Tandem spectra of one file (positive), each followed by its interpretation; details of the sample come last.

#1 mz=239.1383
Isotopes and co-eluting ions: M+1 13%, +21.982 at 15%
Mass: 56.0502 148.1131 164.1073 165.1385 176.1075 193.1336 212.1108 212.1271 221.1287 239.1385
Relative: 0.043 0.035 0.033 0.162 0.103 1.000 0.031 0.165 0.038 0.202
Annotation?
The ion is C12H19N2O3+. Likely class: Carboxylic acids and derivatives. RT = 1218 s Energy setting: 35.
Peak assignments: m/z 56.0502 C3H6N+ loss of C9H13NO3; m/z 165.1385 C10H17N2+ loss of C2H2O3; m/z 176.1075 C11H14NO+ loss of CH5NO2; m/z 193.1336 C11H17N2O+ loss of CH2O2; m/z 212.1271 C11H18NO3+ loss of HCN; m/z 239.1385 C12H19N2O3+ (precursor)
Candidates for C12H18N2O3 [M+H]+, with the chance of each: O=C(O)C1C2CNCC(C2)C2CCCC(=O)N21 (4%); 2-amino-6-(2-formyl-5-methylpyrrol-1-yl)hexanoic acid, Cc1ccc(C=O)n1CCCCC(N)C(=O)O (in silico) (4%); O=C(O)C1CC2(CN1)CC1(CCCC1)NC2=O (3%); other (89%)

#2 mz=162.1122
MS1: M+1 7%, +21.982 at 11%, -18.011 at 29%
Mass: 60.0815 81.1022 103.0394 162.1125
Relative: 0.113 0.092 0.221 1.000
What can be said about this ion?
The ion is C7H16NO3+. RT = 1241 s Energy setting: 35.
Peak assignments: m/z 60.0815 C3H10N+ loss of C4H6O3; m/z 103.0394 C4H7O3+ loss of C3H9N; m/z 162.1125 C7H16NO3+ (precursor)

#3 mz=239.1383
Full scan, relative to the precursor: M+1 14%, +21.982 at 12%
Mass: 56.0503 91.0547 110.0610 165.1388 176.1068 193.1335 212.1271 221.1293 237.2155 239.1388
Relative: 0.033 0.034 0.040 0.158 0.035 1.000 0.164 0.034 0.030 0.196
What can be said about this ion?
The ion is C12H19N2O3+. Likely class: Carboxylic acids and derivatives. RT = 1268 s Energy setting: 35.
Peak assignments: m/z 110.0610 C6H8NO+ loss of C6H11NO2; m/z 165.1388 C10H17N2+ loss of C2H2O3; m/z 193.1335 C11H17N2O+ loss of CH2O2; m/z 212.1271 C11H18NO3+ loss of HCN; m/z 239.1388 C12H19N2O3+ (precursor)
Candidates for C12H18N2O3 [M+H]+, with the chance of each: O=C(O)C1C2CNCC(C2)C2CCCC(=O)N21 (4%); 2-amino-6-(2-formyl-5-methylpyrrol-1-yl)hexanoic acid, Cc1ccc(C=O)n1CCCCC(N)C(=O)O (in silico) (4%); O=C(O)C1CC2(CN1)CC1(CCCC1)NC2=O (3%); other (89%)

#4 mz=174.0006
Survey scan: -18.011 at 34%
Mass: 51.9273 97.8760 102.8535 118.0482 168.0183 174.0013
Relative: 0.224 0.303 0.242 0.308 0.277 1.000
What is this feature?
Unknown. RT = 1206 s Energy setting: 35.

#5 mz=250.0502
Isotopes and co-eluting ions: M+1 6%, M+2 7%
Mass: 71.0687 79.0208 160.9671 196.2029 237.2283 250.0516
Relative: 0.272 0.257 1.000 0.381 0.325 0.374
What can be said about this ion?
The ion is C7H17KNO4S+. This ion alone may not settle the call. RT = 1277 s Energy setting: 35.
Peak assignments: m/z 79.0208 C2H7OS+ loss of C5H10KNO3; m/z 160.9671 C3H6KO3S+ loss of C4H11NO; m/z 250.0516 C7H17KNO4S+ (precursor)

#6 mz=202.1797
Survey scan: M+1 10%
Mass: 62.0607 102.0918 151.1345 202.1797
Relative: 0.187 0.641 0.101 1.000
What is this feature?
The ion is C11H24NO2+. RT = 1264 s Energy setting: 35.
Peak assignments: m/z 62.0607 C2H8NO+ loss of C9H16O; m/z 102.0918 C5H12NO+ loss of C6H12O; m/z 202.1797 C11H24NO2+ (precursor)
Candidates for C11H23NO2 [M+H]+, with the chance of each: 4-Hydroxy-1-(2-hydroxyethyl)-2,2,6,6-tetramethylpiperidine, CC1(C)CC(O)CC(C)(C)N1CCO (46%); other (54%)

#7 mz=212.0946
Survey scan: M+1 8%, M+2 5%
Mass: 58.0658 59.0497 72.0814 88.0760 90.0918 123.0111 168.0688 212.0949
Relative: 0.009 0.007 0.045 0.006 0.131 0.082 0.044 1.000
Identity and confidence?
The ion is C7H18NO4S+. Likely class: Organic sulfonic acids and derivatives. RT = 1287 s Energy setting: 35.
Peak assignments: m/z 58.0658 C3H8N+ loss of C4H10O4S; m/z 59.0497 C3H7O+ loss of C4H11NO3S; m/z 72.0814 C4H10N+ loss of C3H8O4S; m/z 88.0760 C4H10NO+ loss of C3H8O3S; m/z 90.0918 C4H12NO+ loss of C3H6O3S; m/z 123.0111 C3H7O3S+ loss of C4H11NO; m/z 168.0688 C5H14NO3S+ loss of C2H4O; m/z 212.0949 C7H18NO4S+ (precursor)

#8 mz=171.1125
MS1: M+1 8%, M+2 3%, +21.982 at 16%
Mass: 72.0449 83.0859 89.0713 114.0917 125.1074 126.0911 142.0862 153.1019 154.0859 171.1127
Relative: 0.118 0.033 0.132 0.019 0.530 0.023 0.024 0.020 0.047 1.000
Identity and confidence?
The ion is C8H15N2O2+. RT = 1281 s Energy setting: 35.
Peak assignments: m/z 72.0449 C3H6NO+ loss of C5H9NO; m/z 83.0859 C6H11+ loss of C2H4N2O2; m/z 89.0713 C3H9N2O+ loss of C5H6O; m/z 125.1074 C7H13N2+ loss of CH2O2; m/z 126.0911 C7H12NO+ loss of CH3NO; m/z 142.0862 C7H12NO2+ loss of CH3N; m/z 154.0859 C8H12NO2+ loss of NH3; m/z 171.1127 C8H15N2O2+ (precursor)

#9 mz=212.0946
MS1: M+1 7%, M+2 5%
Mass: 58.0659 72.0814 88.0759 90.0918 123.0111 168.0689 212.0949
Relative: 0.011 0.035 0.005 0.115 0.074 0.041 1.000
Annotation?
The ion is C7H18NO4S+. Likely class: Organic sulfonic acids and derivatives. RT = 1218 s Energy setting: 35.
Peak assignments: m/z 58.0659 C3H8N+ loss of C4H10O4S; m/z 72.0814 C4H10N+ loss of C3H8O4S; m/z 88.0759 C4H10NO+ loss of C3H8O3S; m/z 90.0918 C4H12NO+ loss of C3H6O3S; m/z 123.0111 C3H7O3S+ loss of C4H11NO; m/z 168.0689 C5H14NO3S+ loss of C2H4O; m/z 212.0949 C7H18NO4S+ (precursor)

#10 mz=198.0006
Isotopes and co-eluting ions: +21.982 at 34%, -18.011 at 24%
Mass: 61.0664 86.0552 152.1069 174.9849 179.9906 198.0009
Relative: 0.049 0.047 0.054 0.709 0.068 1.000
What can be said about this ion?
Unknown. RT = 1228 s Energy setting: 35.

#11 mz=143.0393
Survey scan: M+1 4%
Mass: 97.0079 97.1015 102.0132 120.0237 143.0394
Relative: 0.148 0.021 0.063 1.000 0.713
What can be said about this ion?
Unknown. RT = 1323 s Energy setting: 35.

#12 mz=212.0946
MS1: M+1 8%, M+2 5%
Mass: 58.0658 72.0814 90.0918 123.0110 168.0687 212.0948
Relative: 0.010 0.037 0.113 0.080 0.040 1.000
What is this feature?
The ion is C7H18NO4S+. Likely class: Organic sulfonic acids and derivatives. RT = 1333 s Energy setting: 35.
Peak assignments: m/z 58.0658 C3H8N+ loss of C4H10O4S; m/z 72.0814 C4H10N+ loss of C3H8O4S; m/z 90.0918 C4H12NO+ loss of C3H6O3S; m/z 123.0110 C3H7O3S+ loss of C4H11NO; m/z 168.0687 C5H14NO3S+ loss of C2H4O; m/z 212.0948 C7H18NO4S+ (precursor)

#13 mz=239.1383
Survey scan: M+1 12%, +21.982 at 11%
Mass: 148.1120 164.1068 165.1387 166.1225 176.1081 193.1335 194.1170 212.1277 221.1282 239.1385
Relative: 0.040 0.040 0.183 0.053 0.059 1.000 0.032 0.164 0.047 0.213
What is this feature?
The ion is C12H19N2O3+. Likely class: Carboxylic acids and derivatives. RT = 1336 s Energy setting: 35.
Peak assignments: m/z 164.1068 C10H14NO+ loss of C2H5NO2; m/z 165.1387 C10H17N2+ loss of C2H2O3; m/z 166.1225 C10H16NO+ loss of C2H3NO2; m/z 193.1335 C11H17N2O+ loss of CH2O2; m/z 212.1277 C11H18NO3+ loss of HCN; m/z 221.1282 C12H17N2O2+ loss of H2O; m/z 239.1385 C12H19N2O3+ (precursor)
Candidates for C12H18N2O3 [M+H]+, with the chance of each: O=C(O)C1C2CNCC(C2)C2CCCC(=O)N21 (4%); 2-amino-6-(2-formyl-5-methylpyrrol-1-yl)hexanoic acid, Cc1ccc(C=O)n1CCCCC(N)C(=O)O (in silico) (4%); O=C(O)C1CC2(CN1)CC1(CCCC1)NC2=O (3%); other (89%)

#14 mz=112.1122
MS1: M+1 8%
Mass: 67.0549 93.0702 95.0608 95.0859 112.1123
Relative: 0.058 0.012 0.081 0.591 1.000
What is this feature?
The ion is C7H14N+. RT = 1222 s Energy setting: 35.
Peak assignments: m/z 67.0549 C5H7+ loss of C2H7N; m/z 95.0859 C7H11+ loss of NH3; m/z 112.1123 C7H14N+ (precursor)

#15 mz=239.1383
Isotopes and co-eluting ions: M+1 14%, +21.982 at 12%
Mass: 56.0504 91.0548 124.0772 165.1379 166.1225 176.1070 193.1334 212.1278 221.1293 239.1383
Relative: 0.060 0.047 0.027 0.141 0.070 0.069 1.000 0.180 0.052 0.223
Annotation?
The ion is C12H19N2O3+. Likely class: Carboxylic acids and derivatives. RT = 1290 s Energy setting: 35.
Peak assignments: m/z 56.0504 C3H6N+ loss of C9H13NO3; m/z 91.0548 C7H7+ loss of C5H12N2O3; m/z 165.1379 C10H17N2+ loss of C2H2O3; m/z 166.1225 C10H16NO+ loss of C2H3NO2; m/z 176.1070 C11H14NO+ loss of CH5NO2; m/z 193.1334 C11H17N2O+ loss of CH2O2; m/z 212.1278 C11H18NO3+ loss of HCN; m/z 221.1293 C12H17N2O2+ loss of H2O; m/z 239.1383 C12H19N2O3+ (precursor)
Candidates for C12H18N2O3 [M+H]+, with the chance of each: O=C(O)C1C2CNCC(C2)C2CCCC(=O)N21 (4%); 2-amino-6-(2-formyl-5-methylpyrrol-1-yl)hexanoic acid, Cc1ccc(C=O)n1CCCCC(N)C(=O)O (in silico) (4%); O=C(O)C1CC2(CN1)CC1(CCCC1)NC2=O (3%); other (89%)

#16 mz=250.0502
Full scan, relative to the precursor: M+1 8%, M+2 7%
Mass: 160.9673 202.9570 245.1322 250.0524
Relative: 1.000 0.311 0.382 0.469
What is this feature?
The ion is C7H17KNO4S+. This ion alone may not settle the call. RT = 1300 s Energy setting: 35.
Peak assignments: m/z 160.9673 C3H6KO3S+ loss of C4H11NO; m/z 250.0524 C7H17KNO4S+ (precursor)

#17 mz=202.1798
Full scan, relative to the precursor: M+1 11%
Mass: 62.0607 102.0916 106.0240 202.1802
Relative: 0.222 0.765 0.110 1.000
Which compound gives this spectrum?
The ion is C11H24NO2+. RT = 1297 s Energy setting: 35.
Peak assignments: m/z 62.0607 C2H8NO+ loss of C9H16O; m/z 102.0916 C5H12NO+ loss of C6H12O; m/z 202.1802 C11H24NO2+ (precursor)
Candidates for C11H23NO2 [M+H]+, with the chance of each: 4-Hydroxy-1-(2-hydroxyethyl)-2,2,6,6-tetramethylpiperidine, CC1(C)CC(O)CC(C)(C)N1CCO (46%); other (54%)

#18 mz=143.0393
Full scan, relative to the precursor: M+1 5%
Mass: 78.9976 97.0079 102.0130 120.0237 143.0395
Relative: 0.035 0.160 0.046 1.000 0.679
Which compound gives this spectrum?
Not annotated. RT = 1248 s Energy setting: 35.

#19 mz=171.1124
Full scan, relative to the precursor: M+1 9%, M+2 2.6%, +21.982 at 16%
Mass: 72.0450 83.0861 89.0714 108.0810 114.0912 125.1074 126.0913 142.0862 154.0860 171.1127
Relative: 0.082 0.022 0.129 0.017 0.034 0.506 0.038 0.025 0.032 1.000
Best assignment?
The ion is C8H15N2O2+. RT = 1326 s Energy setting: 35.
Peak assignments: m/z 72.0450 C3H6NO+ loss of C5H9NO; m/z 83.0861 C6H11+ loss of C2H4N2O2; m/z 89.0714 C3H9N2O+ loss of C5H6O; m/z 114.0912 C6H12NO+ loss of C2H3NO; m/z 125.1074 C7H13N2+ loss of CH2O2; m/z 126.0913 C7H12NO+ loss of CH3NO; m/z 142.0862 C7H12NO2+ loss of CH3N; m/z 154.0860 C8H12NO2+ loss of NH3; m/z 171.1127 C8H15N2O2+ (precursor)

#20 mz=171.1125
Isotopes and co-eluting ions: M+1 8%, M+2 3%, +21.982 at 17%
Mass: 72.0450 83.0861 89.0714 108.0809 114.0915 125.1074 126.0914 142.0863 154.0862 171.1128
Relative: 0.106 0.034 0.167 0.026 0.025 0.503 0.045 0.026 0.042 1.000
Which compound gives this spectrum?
The ion is C8H15N2O2+. RT = 1235 s Energy setting: 35.
Peak assignments: m/z 72.0450 C3H6NO+ loss of C5H9NO; m/z 83.0861 C6H11+ loss of C2H4N2O2; m/z 89.0714 C3H9N2O+ loss of C5H6O; m/z 108.0809 C7H10N+ loss of CH5NO2; m/z 114.0915 C6H12NO+ loss of C2H3NO; m/z 125.1074 C7H13N2+ loss of CH2O2; m/z 126.0914 C7H12NO+ loss of CH3NO; m/z 142.0863 C7H12NO2+ loss of CH3N; m/z 154.0862 C8H12NO2+ loss of NH3; m/z 171.1128 C8H15N2O2+ (precursor)

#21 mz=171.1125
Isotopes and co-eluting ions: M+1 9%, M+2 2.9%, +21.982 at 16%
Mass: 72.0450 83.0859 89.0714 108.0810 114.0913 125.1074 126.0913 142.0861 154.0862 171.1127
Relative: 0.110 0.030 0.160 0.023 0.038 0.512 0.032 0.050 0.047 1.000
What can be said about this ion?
The ion is C8H15N2O2+. RT = 1212 s Energy setting: 35.
Peak assignments: m/z 72.0450 C3H6NO+ loss of C5H9NO; m/z 83.0859 C6H11+ loss of C2H4N2O2; m/z 89.0714 C3H9N2O+ loss of C5H6O; m/z 108.0810 C7H10N+ loss of CH5NO2; m/z 114.0913 C6H12NO+ loss of C2H3NO; m/z 125.1074 C7H13N2+ loss of CH2O2; m/z 126.0913 C7H12NO+ loss of CH3NO; m/z 142.0861 C7H12NO2+ loss of CH3N; m/z 154.0862 C8H12NO2+ loss of NH3; m/z 171.1127 C8H15N2O2+ (precursor)

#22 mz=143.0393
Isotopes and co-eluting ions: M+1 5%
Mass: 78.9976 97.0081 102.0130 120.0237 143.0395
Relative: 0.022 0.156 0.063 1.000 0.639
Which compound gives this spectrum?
Not annotated. RT = 1225 s Energy setting: 35.

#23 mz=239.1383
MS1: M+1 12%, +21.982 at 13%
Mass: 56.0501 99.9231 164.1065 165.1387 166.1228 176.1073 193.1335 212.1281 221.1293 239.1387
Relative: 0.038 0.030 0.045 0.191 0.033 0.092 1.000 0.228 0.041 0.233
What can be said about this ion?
The ion is C12H19N2O3+. Likely class: Carboxylic acids and derivatives. RT = 1245 s Energy setting: 35.
Peak assignments: m/z 164.1065 C10H14NO+ loss of C2H5NO2; m/z 165.1387 C10H17N2+ loss of C2H2O3; m/z 176.1073 C11H14NO+ loss of CH5NO2; m/z 193.1335 C11H17N2O+ loss of CH2O2; m/z 212.1281 C11H18NO3+ loss of HCN; m/z 221.1293 C12H17N2O2+ loss of H2O; m/z 239.1387 C12H19N2O3+ (precursor)
Candidates for C12H18N2O3 [M+H]+, with the chance of each: O=C(O)C1C2CNCC(C2)C2CCCC(=O)N21 (4%); 2-amino-6-(2-formyl-5-methylpyrrol-1-yl)hexanoic acid, Cc1ccc(C=O)n1CCCCC(N)C(=O)O (in silico) (4%); O=C(O)C1CC2(CN1)CC1(CCCC1)NC2=O (3%); other (89%)

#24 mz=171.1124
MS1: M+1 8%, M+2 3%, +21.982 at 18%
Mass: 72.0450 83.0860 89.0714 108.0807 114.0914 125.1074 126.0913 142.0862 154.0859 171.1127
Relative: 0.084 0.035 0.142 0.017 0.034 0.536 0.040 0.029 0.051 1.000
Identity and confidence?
The ion is C8H15N2O2+. RT = 1303 s Energy setting: 35.
Peak assignments: m/z 72.0450 C3H6NO+ loss of C5H9NO; m/z 83.0860 C6H11+ loss of C2H4N2O2; m/z 89.0714 C3H9N2O+ loss of C5H6O; m/z 114.0914 C6H12NO+ loss of C2H3NO; m/z 125.1074 C7H13N2+ loss of CH2O2; m/z 126.0913 C7H12NO+ loss of CH3NO; m/z 142.0862 C7H12NO2+ loss of CH3N; m/z 154.0859 C8H12NO2+ loss of NH3; m/z 171.1127 C8H15N2O2+ (precursor)

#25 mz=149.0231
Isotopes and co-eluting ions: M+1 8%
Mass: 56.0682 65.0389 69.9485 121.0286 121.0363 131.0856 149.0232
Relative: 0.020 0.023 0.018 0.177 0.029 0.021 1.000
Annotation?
The ion is C8H5O3+. RT = 1330 s Energy setting: 35.
Peak assignments: m/z 65.0389 C5H5+ loss of C3O3; m/z 121.0286 C7H5O2+ loss of CO; m/z 149.0232 C8H5O3+ (precursor)

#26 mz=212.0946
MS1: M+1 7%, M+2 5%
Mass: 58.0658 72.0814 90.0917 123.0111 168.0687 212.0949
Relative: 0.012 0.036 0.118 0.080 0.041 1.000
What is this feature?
The ion is C7H18NO4S+. Likely class: Organic sulfonic acids and derivatives. RT = 1264 s Energy setting: 35.
Peak assignments: m/z 58.0658 C3H8N+ loss of C4H10O4S; m/z 72.0814 C4H10N+ loss of C3H8O4S; m/z 90.0917 C4H12NO+ loss of C3H6O3S; m/z 123.0111 C3H7O3S+ loss of C4H11NO; m/z 168.0687 C5H14NO3S+ loss of C2H4O; m/z 212.0949 C7H18NO4S+ (precursor)

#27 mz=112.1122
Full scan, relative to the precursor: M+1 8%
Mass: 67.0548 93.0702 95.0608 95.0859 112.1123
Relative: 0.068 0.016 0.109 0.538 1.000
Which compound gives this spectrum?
The ion is C7H14N+. RT = 1336 s Energy setting: 35.
Peak assignments: m/z 67.0548 C5H7+ loss of C2H7N; m/z 95.0859 C7H11+ loss of NH3; m/z 112.1123 C7H14N+ (precursor)

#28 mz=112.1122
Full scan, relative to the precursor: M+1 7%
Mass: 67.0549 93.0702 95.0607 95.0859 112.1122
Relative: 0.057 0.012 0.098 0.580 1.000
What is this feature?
The ion is C7H14N+. RT = 1267 s Energy setting: 35.
Peak assignments: m/z 67.0549 C5H7+ loss of C2H7N; m/z 95.0859 C7H11+ loss of NH3; m/z 112.1122 C7H14N+ (precursor)

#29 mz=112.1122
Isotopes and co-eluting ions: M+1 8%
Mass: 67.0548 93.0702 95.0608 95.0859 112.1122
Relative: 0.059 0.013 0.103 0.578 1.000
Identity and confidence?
The ion is C7H14N+. RT = 1313 s Energy setting: 35.
Peak assignments: m/z 67.0548 C5H7+ loss of C2H7N; m/z 95.0859 C7H11+ loss of NH3; m/z 112.1122 C7H14N+ (precursor)

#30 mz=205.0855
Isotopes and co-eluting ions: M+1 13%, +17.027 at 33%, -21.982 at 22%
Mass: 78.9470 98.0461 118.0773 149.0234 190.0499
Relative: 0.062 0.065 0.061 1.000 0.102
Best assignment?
The ion is C12H13O3+. RT = 1304 s Energy setting: 35.
Peak assignments: m/z 149.0234 C8H5O3+ loss of C4H8
Candidates for C12H14O4 [M+H-H2O]+, with the chance of each: Diethyl phthalate, CCOC(=O)c1ccccc1C(=O)OCC (27%); other (73%)

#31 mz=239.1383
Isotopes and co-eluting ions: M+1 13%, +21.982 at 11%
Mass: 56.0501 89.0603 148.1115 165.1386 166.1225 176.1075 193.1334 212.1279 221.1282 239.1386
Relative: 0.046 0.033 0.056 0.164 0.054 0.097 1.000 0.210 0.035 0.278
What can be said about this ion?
The ion is C12H19N2O3+. Likely class: Carboxylic acids and derivatives. RT = 1313 s Energy setting: 35.
Peak assignments: m/z 56.0501 C3H6N+ loss of C9H13NO3; m/z 148.1115 C10H14N+ loss of C2H5NO3; m/z 165.1386 C10H17N2+ loss of C2H2O3; m/z 166.1225 C10H16NO+ loss of C2H3NO2; m/z 176.1075 C11H14NO+ loss of CH5NO2; m/z 193.1334 C11H17N2O+ loss of CH2O2; m/z 212.1279 C11H18NO3+ loss of HCN; m/z 239.1386 C12H19N2O3+ (precursor)
Candidates for C12H18N2O3 [M+H]+, with the chance of each: O=C(O)C1C2CNCC(C2)C2CCCC(=O)N21 (4%); 2-amino-6-(2-formyl-5-methylpyrrol-1-yl)hexanoic acid, Cc1ccc(C=O)n1CCCCC(N)C(=O)O (in silico) (4%); O=C(O)C1CC2(CN1)CC1(CCCC1)NC2=O (3%); other (89%)

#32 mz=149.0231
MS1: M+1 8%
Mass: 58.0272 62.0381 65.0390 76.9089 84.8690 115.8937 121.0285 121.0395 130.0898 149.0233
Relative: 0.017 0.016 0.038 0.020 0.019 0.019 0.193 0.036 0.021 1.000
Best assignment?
The ion is C8H5O3+. RT = 1238 s Energy setting: 35.
Peak assignments: m/z 65.0390 C5H5+ loss of C3O3; m/z 121.0285 C7H5O2+ loss of CO; m/z 149.0233 C8H5O3+ (precursor)

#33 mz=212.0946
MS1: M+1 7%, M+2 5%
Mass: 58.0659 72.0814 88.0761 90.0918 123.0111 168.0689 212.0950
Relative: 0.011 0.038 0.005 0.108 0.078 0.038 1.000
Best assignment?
The ion is C7H18NO4S+. Likely class: Organic sulfonic acids and derivatives. RT = 1241 s Energy setting: 35.
Peak assignments: m/z 58.0659 C3H8N+ loss of C4H10O4S; m/z 72.0814 C4H10N+ loss of C3H8O4S; m/z 88.0761 C4H10NO+ loss of C3H8O3S; m/z 90.0918 C4H12NO+ loss of C3H6O3S; m/z 123.0111 C3H7O3S+ loss of C4H11NO; m/z 168.0689 C5H14NO3S+ loss of C2H4O; m/z 212.0950 C7H18NO4S+ (precursor)

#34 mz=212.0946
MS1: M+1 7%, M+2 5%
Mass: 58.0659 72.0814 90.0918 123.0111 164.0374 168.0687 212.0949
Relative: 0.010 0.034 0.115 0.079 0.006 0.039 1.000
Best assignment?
The ion is C7H18NO4S+. Likely class: Organic sulfonic acids and derivatives. RT = 1310 s Energy setting: 35.
Peak assignments: m/z 58.0659 C3H8N+ loss of C4H10O4S; m/z 72.0814 C4H10N+ loss of C3H8O4S; m/z 90.0918 C4H12NO+ loss of C3H6O3S; m/z 123.0111 C3H7O3S+ loss of C4H11NO; m/z 164.0374 C5H10NO3S+ loss of C2H8O; m/z 168.0687 C5H14NO3S+ loss of C2H4O; m/z 212.0949 C7H18NO4S+ (precursor)

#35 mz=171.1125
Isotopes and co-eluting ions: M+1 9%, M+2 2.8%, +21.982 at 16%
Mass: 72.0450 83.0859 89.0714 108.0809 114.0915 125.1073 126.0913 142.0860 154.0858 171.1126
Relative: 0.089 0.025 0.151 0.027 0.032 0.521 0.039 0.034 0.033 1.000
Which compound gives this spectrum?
The ion is C8H15N2O2+. RT = 1258 s Energy setting: 35.
Peak assignments: m/z 72.0450 C3H6NO+ loss of C5H9NO; m/z 83.0859 C6H11+ loss of C2H4N2O2; m/z 89.0714 C3H9N2O+ loss of C5H6O; m/z 108.0809 C7H10N+ loss of CH5NO2; m/z 114.0915 C6H12NO+ loss of C2H3NO; m/z 125.1073 C7H13N2+ loss of CH2O2; m/z 126.0913 C7H12NO+ loss of CH3NO; m/z 142.0860 C7H12NO2+ loss of CH3N; m/z 154.0858 C8H12NO2+ loss of NH3; m/z 171.1126 C8H15N2O2+ (precursor)

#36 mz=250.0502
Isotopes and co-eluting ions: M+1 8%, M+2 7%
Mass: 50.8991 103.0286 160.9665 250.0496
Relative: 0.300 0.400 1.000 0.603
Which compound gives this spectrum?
The ion is C7H17KNO4S+. This ion alone may not settle the call. RT = 1323 s Energy setting: 35.
Peak assignments: m/z 160.9665 C3H6KO3S+ loss of C4H11NO; m/z 250.0496 C7H17KNO4S+ (precursor)

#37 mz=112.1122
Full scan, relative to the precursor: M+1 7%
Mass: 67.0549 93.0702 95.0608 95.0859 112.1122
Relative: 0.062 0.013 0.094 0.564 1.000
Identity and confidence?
The ion is C7H14N+. RT = 1244 s Energy setting: 35.
Peak assignments: m/z 67.0549 C5H7+ loss of C2H7N; m/z 95.0859 C7H11+ loss of NH3; m/z 112.1122 C7H14N+ (precursor)

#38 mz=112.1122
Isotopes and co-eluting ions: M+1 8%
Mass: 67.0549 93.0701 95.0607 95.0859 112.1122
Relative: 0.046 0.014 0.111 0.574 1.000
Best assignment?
The ion is C7H14N+. RT = 1290 s Energy setting: 35.
Peak assignments: m/z 67.0549 C5H7+ loss of C2H7N; m/z 95.0859 C7H11+ loss of NH3; m/z 112.1122 C7H14N+ (precursor)

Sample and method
Species: Mus musculus
Instrument: Thermo Q Exactive Orbitrap
This injection: material: placenta; genotype: wild type; method: HILIC, polarity switching, 13C-glucose tracing; chromatography: HILIC; SeQuant ZIC-HILIC (150 x 2.1mm,5um)
Dataset: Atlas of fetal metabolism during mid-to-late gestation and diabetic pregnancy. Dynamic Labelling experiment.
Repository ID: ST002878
